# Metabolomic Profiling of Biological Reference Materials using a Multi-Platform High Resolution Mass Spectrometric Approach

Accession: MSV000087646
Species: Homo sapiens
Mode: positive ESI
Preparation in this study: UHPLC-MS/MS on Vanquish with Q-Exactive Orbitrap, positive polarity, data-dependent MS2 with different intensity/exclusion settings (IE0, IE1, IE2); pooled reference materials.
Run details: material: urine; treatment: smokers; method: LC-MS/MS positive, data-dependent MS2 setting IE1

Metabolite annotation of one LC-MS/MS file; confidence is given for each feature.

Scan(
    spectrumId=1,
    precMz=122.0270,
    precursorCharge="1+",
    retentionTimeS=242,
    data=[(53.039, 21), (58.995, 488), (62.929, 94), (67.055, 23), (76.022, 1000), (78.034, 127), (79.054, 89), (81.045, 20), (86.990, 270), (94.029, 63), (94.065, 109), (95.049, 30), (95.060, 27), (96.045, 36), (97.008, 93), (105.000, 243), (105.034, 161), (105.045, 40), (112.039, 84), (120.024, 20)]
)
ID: The ion is C3H8NO2S+. May be an in-source fragment. (p = 0.94).
Peak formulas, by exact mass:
- 105.000 C3H5O2S+ loss of NH3
- 86.990 C3H3OS+ loss of H2O + NH3
- 76.022 C2H6NS+ loss of CH2O2
- 58.995 C2H3S+ loss of CH5NO2

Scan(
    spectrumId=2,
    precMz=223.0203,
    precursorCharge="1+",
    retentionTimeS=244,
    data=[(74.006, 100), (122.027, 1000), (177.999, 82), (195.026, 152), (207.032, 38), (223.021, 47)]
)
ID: Ion C6H11N2O3S2+, likely [M+H]+ of C6H10N2O3S2; structure open. Likely class: Carboxylic acids and derivatives. (p = 0.76).
Peak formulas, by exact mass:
- 223.021 C6H11N2O3S2+ (precursor)
- 195.026 C5H11N2O2S2+ loss of CO
- 177.999 C5H8NO2S2+ loss of CH3NO
- 122.027 C3H8NO2S+ loss of C3H3NOS
- 74.006 C2H4NS+ loss of C4H7NO3S
Candidates, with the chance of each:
- 3,8-diamino-1,5,6-oxadithionane-2,9-dione, NC1CSSCC(N)C(=O)OC1=O as [M+H]+, p=0.19
- 7-amino-6-oxo-1,2,5-dithiazocane-4-carboxylic acid, NC1CSSCC(C(=O)O)NC1=O as [M+H]+, p=0.18
- Cystine, NC(CSSCC(N)C(=O)O)C(=O)O as [M+H-H2O]+, p=0.08
- something else, p=0.55

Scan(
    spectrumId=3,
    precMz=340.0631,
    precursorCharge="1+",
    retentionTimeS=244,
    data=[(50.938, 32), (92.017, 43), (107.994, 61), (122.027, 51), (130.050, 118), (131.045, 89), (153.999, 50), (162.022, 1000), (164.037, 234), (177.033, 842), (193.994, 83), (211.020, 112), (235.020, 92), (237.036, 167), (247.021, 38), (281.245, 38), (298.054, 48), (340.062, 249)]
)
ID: The ion is C10H18N3O6S2+. Likely class: Carboxylic acids and derivatives. (p = 0.99).
Peak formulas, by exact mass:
- 340.062 C10H18N3O6S2+ (precursor)
- 237.036 C7H13N2O3S2+ loss of C3H5NO3
- 235.020 C7H11N2O3S2+ loss of C3H7NO3
- 211.020 C5H11N2O3S2+ loss of C5H7NO3
- 193.994 C5H8NO3S2+ loss of C5H10N2O3
- 177.033 C5H9N2O3S+ loss of C5H9NO3S
- 164.037 C5H10NO3S+ loss of C5H8N2O3S
- 162.022 C5H8NO3S+ loss of C5H10N2O3S
- 153.999 C3H8NO2S2+ loss of C7H10N2O4
- 131.045 C4H7N2O3+
- 130.050 C5H8NO3+
- 122.027 C3H8NO2S+
- 92.017 C2H6NOS+

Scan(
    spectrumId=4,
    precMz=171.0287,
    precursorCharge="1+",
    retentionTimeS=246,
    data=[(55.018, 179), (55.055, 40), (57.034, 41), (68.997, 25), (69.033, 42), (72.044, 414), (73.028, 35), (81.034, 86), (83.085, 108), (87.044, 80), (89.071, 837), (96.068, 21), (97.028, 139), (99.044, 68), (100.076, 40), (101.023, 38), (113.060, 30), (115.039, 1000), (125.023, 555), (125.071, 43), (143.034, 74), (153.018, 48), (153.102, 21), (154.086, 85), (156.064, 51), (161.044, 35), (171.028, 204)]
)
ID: The ion is C7H7O5+. (p = 1.00).
Peak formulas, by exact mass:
- 171.028 C7H7O5+ (precursor)
- 153.018 C7H5O4+ loss of H2O
- 143.034 C6H7O4+ loss of CO
- 125.023 C6H5O3+ loss of CH2O2
- 115.039 C5H7O3+ loss of C2O2
- 99.044 C5H7O2+ loss of C2O3
- 97.028 C5H5O2+ loss of C2H2O3
- 87.044 C4H7O2+ loss of C3O3
- 81.034 C5H5O+ loss of C2H2O4
- 69.033 C4H5O+ loss of C3H2O4
- 57.034 C3H5O+ loss of C4H2O4
- 55.055 C4H7+ loss of C3O5
- 55.018 C3H3O+ loss of C4H4O4

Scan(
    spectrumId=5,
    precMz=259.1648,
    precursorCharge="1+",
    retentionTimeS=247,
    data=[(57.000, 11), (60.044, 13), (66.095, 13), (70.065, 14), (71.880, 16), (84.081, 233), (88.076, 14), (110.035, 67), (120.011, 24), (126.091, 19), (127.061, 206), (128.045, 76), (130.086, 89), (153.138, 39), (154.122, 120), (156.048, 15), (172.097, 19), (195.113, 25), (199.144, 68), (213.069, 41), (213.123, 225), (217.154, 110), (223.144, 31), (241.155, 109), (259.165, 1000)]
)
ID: Ion C12H23N2O4+, likely [M+H]+ of C12H22N2O4; structure open. Likely class: Carboxylic acids and derivatives. (p = 0.95).
Peak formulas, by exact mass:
- 259.165 C12H23N2O4+ (precursor)
- 241.155 C12H21N2O3+ loss of H2O
- 223.144 C12H19N2O2+ loss of 2 H2O
- 217.154 C10H21N2O3+ loss of C2H2O
- 213.123 C10H17N2O3+ loss of C2H6O
- 199.144 C10H19N2O2+ loss of C2H4O2
- 195.113 C10H15N2O2+ loss of C2H8O2
- 172.097 C8H14NO3+ loss of C4H9NO
- 154.122 C9H16NO+ loss of C3H7NO3
- 153.138 C9H17N2+ loss of C3H6O4
- 130.086 C6H12NO2+ loss of C6H11NO2
- 126.091 C7H12NO+ loss of C5H11NO3
- 88.076 C4H10NO+ loss of C8H13NO3
- 84.081 C5H10N+ loss of C7H13NO4
- 70.065 C4H8N+ loss of C8H15NO4
- 60.044 C2H6NO+ loss of C10H17NO3
Candidates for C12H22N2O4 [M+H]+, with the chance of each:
- CC(=O)NC(CCCCNC(C)C(C)=O)C(=O)O (in silico), p=0.05
- CCCC(=O)NCCCCC(NC(C)=O)C(=O)O (in silico), p=0.05
- something else, p=0.90

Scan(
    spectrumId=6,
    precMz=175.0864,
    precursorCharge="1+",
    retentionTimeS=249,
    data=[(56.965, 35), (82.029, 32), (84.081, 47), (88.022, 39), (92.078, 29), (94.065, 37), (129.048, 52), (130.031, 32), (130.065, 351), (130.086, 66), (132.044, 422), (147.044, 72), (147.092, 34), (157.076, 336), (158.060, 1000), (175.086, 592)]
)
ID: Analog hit: 3-methyl-3,4-dihydro-1H-1,4-benzodiazepine-2,5-dione | CC1N=C(O)c2ccccc2N=C1O | [M+H]+ | delta -15.9949 | -O. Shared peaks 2, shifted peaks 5. Likely C10H10N2O, observed as [M+H]+. The link is tentative.
Peak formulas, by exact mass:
- 175.086 C10H11N2O+ (precursor)
- 158.060 C10H8NO+ loss of NH3
- 157.076 C10H9N2+ loss of H2O
- 132.044 C8H6NO+ loss of C2H5N
- 130.065 C9H8N+ loss of CH3NO

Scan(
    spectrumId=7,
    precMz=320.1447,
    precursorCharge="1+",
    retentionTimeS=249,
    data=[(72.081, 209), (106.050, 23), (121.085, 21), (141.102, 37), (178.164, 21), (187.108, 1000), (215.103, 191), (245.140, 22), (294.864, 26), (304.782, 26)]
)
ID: Ion C12H22N3O7+, likely [M+H]+ of C12H21N3O7; structure open. Likely class: Polypeptides. (p = 1.00).
Peak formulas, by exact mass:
- 215.103 C9H15N2O4+ loss of C3H7NO3
- 187.108 C8H15N2O3+ loss of C4H7NO4
- 72.081 C4H10N+
Candidates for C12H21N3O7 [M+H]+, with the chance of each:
- Asp-Val-Ser, CC(C)C(NC(=O)C(N)CC(=O)O)C(=O)NC(CO)C(=O)O, p=0.48
- Val-Asp-Ser, CC(C)C(N)C(=O)NC(CC(=O)O)C(=O)NC(CO)C(=O)O, p=0.04
- something else, p=0.48

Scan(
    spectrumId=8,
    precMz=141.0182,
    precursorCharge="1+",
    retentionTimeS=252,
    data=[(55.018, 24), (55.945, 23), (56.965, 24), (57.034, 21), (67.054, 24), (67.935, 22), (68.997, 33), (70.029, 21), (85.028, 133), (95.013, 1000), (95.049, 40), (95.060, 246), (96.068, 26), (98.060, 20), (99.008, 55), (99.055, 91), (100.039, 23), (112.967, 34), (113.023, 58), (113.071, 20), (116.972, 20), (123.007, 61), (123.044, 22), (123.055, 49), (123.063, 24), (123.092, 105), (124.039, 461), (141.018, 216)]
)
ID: The ion is C6H5O4+. (p = 0.98).
Peak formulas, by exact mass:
- 141.018 C6H5O4+ (precursor)
- 113.023 C5H5O3+ loss of CO
- 99.008 C4H3O3+ loss of C2H2O
- 95.013 C5H3O2+ loss of CH2O2
- 85.028 C4H5O2+ loss of C2O2

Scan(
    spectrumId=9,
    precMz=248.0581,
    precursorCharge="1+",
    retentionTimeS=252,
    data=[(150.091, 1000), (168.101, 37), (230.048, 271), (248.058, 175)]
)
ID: Ion C9H14NO5S+, likely [M+H]+ of C9H13NO5S; structure open. Likely class: Organic sulfuric acids and derivatives. (p = 1.00).
Peak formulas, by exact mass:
- 248.058 C9H14NO5S+ (precursor)
- 230.048 C9H12NO4S+ loss of H2O
- 150.091 C9H12NO+ loss of H2O4S
Candidates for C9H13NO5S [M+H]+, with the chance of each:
- Phenylephrine 3-O-sulfate, CNCC(O)c1cccc(OS(=O)(=O)O)c1, p=0.15
- something else, p=0.85

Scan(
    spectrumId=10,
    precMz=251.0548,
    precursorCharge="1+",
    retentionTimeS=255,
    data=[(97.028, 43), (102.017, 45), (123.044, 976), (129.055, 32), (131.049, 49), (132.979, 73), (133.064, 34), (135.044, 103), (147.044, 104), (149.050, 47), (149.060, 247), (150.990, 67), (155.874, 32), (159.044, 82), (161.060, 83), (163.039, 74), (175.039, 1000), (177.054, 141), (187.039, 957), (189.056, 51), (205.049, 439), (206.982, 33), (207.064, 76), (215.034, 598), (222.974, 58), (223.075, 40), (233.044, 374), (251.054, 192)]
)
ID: The ion is C12H11O6+. (p = 0.99).
Peak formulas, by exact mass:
- 251.054 C12H11O6+ (precursor)
- 233.044 C12H9O5+ loss of H2O
- 215.034 C12H7O4+ loss of 2 H2O
- 207.064 C11H11O4+ loss of CO2
- 205.049 C11H9O4+ loss of CH2O2
- 187.039 C11H7O3+ loss of CH2O2 + H2O
- 177.054 C10H9O3+ loss of C2H2O3
- 175.039 C10H7O3+ loss of C2H4O3
- 163.039 C9H7O3+ loss of C3H4O3
- 161.060 C10H9O2+ loss of C2H2O4
- 159.044 C10H7O2+ loss of C2H4O4
- 149.060 C9H9O2+ loss of C3H2O4
- 147.044 C9H7O2+ loss of C3H4O4
- 135.044 C8H7O2+ loss of C4H4O4
- 131.049 C9H7O+ loss of C3H4O5
- 123.044 C7H7O2+ loss of C5H4O4
- 97.028 C5H5O2+ loss of C7H6O4

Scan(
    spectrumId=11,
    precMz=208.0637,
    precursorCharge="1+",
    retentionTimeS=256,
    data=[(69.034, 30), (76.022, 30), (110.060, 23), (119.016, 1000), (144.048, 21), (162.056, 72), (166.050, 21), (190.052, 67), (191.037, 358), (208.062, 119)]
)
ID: The ion is C7H14NO4S+. Likely class: Carboxylic acids and derivatives. (p = 1.00).
Peak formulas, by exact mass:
- 208.062 C7H14NO4S+ (precursor)
- 191.037 C7H11O4S+ loss of NH3
- 190.052 C7H12NO3S+ loss of H2O
- 119.016 C4H7O2S+ loss of C3H7NO2

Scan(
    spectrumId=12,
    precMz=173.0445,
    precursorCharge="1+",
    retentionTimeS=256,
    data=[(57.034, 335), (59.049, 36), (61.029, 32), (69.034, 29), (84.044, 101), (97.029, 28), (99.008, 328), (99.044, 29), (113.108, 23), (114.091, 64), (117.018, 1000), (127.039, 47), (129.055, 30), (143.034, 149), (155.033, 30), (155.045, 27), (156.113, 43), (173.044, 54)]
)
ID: The ion is C7H9O5+. (p = 1.00).
Peak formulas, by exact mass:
- 173.044 C7H9O5+ (precursor)
- 143.034 C6H7O4+ loss of CH2O
- 127.039 C6H7O3+ loss of CH2O2
- 117.018 C4H5O4+ loss of C3H4O
- 99.008 C4H3O3+ loss of C3H6O2
- 57.034 C3H5O+ loss of C4H4O4

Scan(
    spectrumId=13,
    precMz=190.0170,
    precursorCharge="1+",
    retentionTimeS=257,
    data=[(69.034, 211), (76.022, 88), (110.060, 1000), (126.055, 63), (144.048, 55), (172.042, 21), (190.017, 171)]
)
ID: Ion C6H8NO4S+, likely [M+H]+ of C6H7NO4S; structure open. (p = 0.90).
Peak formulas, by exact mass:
- 190.017 C6H8NO4S+ (precursor)
- 126.055 C6H8NO2+ loss of O2S
- 110.060 C6H8NO+ loss of SO3
- 76.022 C2H6NS+ loss of C4H2O4
- 69.034 C4H5O+ loss of C2H3NO3S
Candidates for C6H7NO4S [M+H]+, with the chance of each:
- (3-aminophenyl) hydrogen sulfate, Nc1cccc(OS(=O)(=O)O)c1, p=0.08
- Cc1ccc(OS(=O)(=O)O)cn1 (in silico), p=0.06
- 4-aminophenyl hydrogen sulfate, Nc1ccc(OS(=O)(=O)O)cc1, p=0.05
- something else, p=0.81

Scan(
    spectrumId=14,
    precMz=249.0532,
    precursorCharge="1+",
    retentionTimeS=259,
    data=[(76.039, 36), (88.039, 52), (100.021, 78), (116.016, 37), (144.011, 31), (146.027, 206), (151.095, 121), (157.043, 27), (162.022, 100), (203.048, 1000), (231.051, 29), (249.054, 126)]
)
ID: Ion C8H13N2O5S+, likely [M+H]+ of C8H12N2O5S; structure open. Likely class: Carboxylic acids and derivatives. (p = 0.96).
Peak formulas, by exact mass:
- 249.054 C8H13N2O5S+ (precursor)
- 203.048 C7H11N2O3S+ loss of CH2O2
- 162.022 C5H8NO3S+ loss of C3H5NO2
- 146.027 C5H8NO2S+ loss of C3H5NO3
- 100.021 C4H6NS+ loss of C4H7NO5
- 88.039 C3H6NO2+ loss of C5H7NO3S
Candidates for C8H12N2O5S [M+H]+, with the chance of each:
- CC1(C(=O)O)NC(C(=O)NCC(=O)O)CS1 (in silico), p=0.17
- O=C(O)CNC(=O)C1CSCC(C(=O)O)N1 (in silico), p=0.03
- something else, p=0.80

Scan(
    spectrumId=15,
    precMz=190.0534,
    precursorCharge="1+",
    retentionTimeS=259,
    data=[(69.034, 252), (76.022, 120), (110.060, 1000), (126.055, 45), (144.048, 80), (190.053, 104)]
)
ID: Ion formula probably C7H12NO3S+. (p = 0.77).
Peak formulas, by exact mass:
- 190.053 C7H12NO3S+ (precursor)
- 144.048 C6H10NOS+ loss of CH2O2
- 126.055 C6H8NO2+ loss of CH4OS
- 110.060 C6H8NO+ loss of CH4O2S
- 76.022 C2H6NS+ loss of C5H6O3
- 69.034 C4H5O+ loss of C3H7NO2S
Candidates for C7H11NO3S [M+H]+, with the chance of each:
- 2-(cyclopropanecarbonylamino)-3-sulfanylpropanoic acid, O=C(NC(CS)C(=O)O)C1CC1, p=0.06
- 2-(2-methylprop-2-enoylamino)-3-sulfanylpropanoic acid, C=C(C)C(=O)NC(CS)C(=O)O, p=0.04
- something else, p=0.90

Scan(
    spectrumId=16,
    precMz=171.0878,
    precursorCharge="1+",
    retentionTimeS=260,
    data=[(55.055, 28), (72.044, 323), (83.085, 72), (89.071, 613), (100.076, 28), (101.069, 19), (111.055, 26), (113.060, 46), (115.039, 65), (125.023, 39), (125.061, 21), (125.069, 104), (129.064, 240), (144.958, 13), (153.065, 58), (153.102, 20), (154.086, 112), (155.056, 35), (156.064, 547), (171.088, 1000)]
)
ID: The ion is C6H11N4O2+. May be an in-source fragment. (p = 1.00).
Peak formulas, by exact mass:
- 171.088 C6H11N4O2+ (precursor)
- 156.064 C5H8N4O2+•
- 155.056 C5H7N4O2+ loss of CH4
- 111.055 C5H7N2O+ loss of CH4N2O
- 100.076 C5H10NO+ loss of CHN3O
- 89.071 C3H9N2O+ loss of C3H2N2O
- 72.044 C3H6NO+ loss of C3H5N3O
- 55.055 C4H7+ loss of C2H4N4O2

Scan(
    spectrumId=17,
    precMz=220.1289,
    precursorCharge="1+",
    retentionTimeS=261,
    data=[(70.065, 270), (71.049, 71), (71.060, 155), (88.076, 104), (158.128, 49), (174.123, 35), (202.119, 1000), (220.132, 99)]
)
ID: Ion C8H18N3O4+, likely [M+H]+ of C8H17N3O4; structure open. Likely class: Carboxylic acids and derivatives. (p = 0.91).
Peak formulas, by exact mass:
- 220.132 C8H18N3O4+ (precursor)
- 202.119 C8H16N3O3+ loss of H2O
- 158.128 C7H16N3O+ loss of CH2O3
- 88.076 C4H10NO+ loss of C4H8N2O3
- 71.060 C3H7N2+ loss of C5H11NO4
- 71.049 C4H7O+ loss of C4H11N3O3
- 70.065 C4H8N+ loss of C4H10N2O4

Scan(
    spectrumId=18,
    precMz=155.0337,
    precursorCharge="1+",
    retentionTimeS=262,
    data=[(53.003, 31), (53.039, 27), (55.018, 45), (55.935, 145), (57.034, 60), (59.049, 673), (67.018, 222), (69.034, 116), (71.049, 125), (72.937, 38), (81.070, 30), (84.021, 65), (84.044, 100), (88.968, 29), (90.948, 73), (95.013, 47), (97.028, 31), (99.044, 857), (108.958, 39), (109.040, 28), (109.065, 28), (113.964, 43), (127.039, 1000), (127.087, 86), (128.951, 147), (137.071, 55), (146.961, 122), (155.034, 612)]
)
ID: Ion C7H7O4+, likely [M+H]+ of C7H6O4; structure open. (p = 0.82).
Peak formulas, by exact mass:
- 155.034 C7H7O4+ (precursor)
- 127.039 C6H7O3+ loss of CO
- 99.044 C5H7O2+ loss of C2O2
- 95.013 C5H3O2+ loss of C2H4O2
- 71.049 C4H7O+ loss of C3O3
- 69.034 C4H5O+ loss of C3H2O3
- 67.018 C4H3O+ loss of C3H4O3
- 57.034 C3H5O+ loss of C4H2O3
- 55.018 C3H3O+ loss of C4H4O3

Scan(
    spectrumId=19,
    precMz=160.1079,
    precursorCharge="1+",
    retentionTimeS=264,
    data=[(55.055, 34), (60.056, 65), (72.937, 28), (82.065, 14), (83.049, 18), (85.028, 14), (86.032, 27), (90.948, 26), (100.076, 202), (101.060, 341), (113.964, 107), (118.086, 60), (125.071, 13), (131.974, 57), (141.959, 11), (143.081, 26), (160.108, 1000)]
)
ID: Ion C6H14N3O2+, likely [M+H]+ of C6H13N3O2; structure open. (p = 0.92).
Peak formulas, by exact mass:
- 160.108 C6H14N3O2+ (precursor)
- 143.081 C6H11N2O2+ loss of NH3
- 118.086 C5H12NO2+ loss of CH2N2
- 101.060 C5H9O2+ loss of CH5N3
- 100.076 C5H10NO+ loss of CH4N2O
- 85.028 C4H5O2+ loss of C2H9N3
- 83.049 C5H7O+ loss of CH7N3O
- 82.065 C5H8N+ loss of CH6N2O2
- 55.055 C4H7+ loss of C2H7N3O2
Candidates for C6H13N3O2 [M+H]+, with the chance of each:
- delta-guanidinovaleric acid, N=C(N)NCCCCC(=O)O, p=0.49
- something else, p=0.51

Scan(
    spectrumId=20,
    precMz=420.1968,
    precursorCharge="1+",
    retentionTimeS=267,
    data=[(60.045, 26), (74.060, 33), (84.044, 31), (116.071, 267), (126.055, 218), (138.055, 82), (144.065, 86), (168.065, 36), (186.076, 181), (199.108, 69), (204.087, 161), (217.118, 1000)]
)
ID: Ion C17H30N3O9+, likely [M+H]+ of C17H29N3O9; structure open. Likely class: Organooxygen compounds. (p = 1.00).
Peak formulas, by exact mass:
- 217.118 C9H17N2O4+
- 204.087 C8H14NO5+
- 199.108 C9H15N2O3+
- 186.076 C8H12NO4+
- 144.065 C6H10NO3+
- 138.055 C7H8NO2+
- 126.055 C6H8NO2+
- 116.071 C5H10NO2+
Candidates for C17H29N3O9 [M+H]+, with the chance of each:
- CC(=O)NC1C(OC(C)C(N)C(=O)N2CCCC2C(=O)O)OC(CO)C(O)C1O (in silico), p=0.20
- something else, p=0.80

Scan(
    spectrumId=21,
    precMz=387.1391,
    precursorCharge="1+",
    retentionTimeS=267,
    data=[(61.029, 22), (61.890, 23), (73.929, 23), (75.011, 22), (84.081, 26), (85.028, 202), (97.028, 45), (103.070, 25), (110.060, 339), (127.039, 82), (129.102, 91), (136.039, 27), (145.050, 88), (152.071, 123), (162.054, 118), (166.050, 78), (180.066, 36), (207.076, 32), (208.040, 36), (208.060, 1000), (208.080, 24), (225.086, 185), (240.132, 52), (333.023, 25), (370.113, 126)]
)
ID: The ion is C16H23N2O9+. (p = 1.00).
Peak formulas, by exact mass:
- 370.113 C16H20NO9+ loss of NH3
- 225.086 C10H13N2O4+ loss of C6H10O5
- 208.060 C10H10NO4+ loss of C6H13NO5
- 166.050 C8H8NO3+
- 162.054 C9H8NO2+
- 152.071 C8H10NO2+
- 145.050 C6H9O4+
- 129.102 C6H13N2O+
- 127.039 C6H7O3+
- 110.060 C6H8NO+
- 97.028 C5H5O2+
- 85.028 C4H5O2+

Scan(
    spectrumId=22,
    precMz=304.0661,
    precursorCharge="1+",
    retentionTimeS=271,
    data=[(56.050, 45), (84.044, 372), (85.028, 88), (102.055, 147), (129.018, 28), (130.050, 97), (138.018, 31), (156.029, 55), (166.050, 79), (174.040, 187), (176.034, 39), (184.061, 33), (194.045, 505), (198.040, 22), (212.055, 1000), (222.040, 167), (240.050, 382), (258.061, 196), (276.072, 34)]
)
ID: The ion is C11H14NO9+. Likely class: Carboxylic acids and derivatives. (p = 1.00).
Peak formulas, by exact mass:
- 258.061 C10H12NO7+ loss of CH2O2
- 240.050 C10H10NO6+ loss of CH2O2 + H2O
- 222.040 C10H8NO5+ loss of CH6O4
- 212.055 C9H10NO5+ loss of C2H4O4
- 194.045 C9H8NO4+ loss of C2H6O5
- 174.040 C6H8NO5+ loss of C5H6O4
- 166.050 C8H8NO3+ loss of C3H6O6
- 156.029 C6H6NO4+ loss of C5H8O5
- 130.050 C5H8NO3+ loss of C6H6O6
- 102.055 C4H8NO2+
- 85.028 C4H5O2+
- 84.044 C4H6NO+
- 56.050 C3H6N+
Candidates, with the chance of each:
- O=C(O)CCC(C(=O)O)N1C(=O)CC(O)(CC(=O)O)C1=O as [M+H]+, p=0.16
- O=C(O)CCC(NC(=O)CC(O)(CC(=O)O)C(=O)O)C(=O)O as [M+H-H2O]+, p=0.07
- something else, p=0.77
